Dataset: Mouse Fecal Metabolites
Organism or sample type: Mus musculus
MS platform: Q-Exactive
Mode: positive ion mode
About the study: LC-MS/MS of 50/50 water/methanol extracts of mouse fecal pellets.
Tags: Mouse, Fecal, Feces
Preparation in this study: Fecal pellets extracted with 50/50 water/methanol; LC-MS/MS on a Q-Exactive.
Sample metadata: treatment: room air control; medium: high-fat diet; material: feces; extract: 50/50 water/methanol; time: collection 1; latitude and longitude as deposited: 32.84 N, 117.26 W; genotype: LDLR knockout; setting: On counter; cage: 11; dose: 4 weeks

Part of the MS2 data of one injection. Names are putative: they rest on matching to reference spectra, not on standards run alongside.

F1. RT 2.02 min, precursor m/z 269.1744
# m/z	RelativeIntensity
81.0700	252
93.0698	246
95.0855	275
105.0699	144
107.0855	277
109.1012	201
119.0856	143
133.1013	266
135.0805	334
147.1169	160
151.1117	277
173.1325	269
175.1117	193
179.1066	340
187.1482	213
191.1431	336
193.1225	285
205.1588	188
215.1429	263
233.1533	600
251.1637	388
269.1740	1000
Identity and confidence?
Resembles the [M+H-H2O]+ spectrum of Dihydroartemisinin (CC1CCC2C(C)C(O)OC3OC4(C)CCC1C32OO4, m/z 267.1591); the precursor differs by +H2. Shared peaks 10, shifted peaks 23. That gives C15H25O4+. The link is tentative.

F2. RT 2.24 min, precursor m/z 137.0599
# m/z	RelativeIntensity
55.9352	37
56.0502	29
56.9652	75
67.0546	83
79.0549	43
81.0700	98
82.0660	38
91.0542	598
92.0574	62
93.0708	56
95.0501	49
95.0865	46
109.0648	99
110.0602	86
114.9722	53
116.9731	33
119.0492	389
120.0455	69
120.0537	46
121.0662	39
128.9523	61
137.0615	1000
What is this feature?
Assigned ions: 119.0492 C8H7O+, 109.0648 C7H9O+, 93.0708 C7H9+, 91.0542 C7H7+, 81.0700 C6H9+, 67.0546 C5H7+. Level 3: C8H8O2 | [M+H]+ | Phenylacetic acid or isomer | O=C(O)Cc1ccccc1
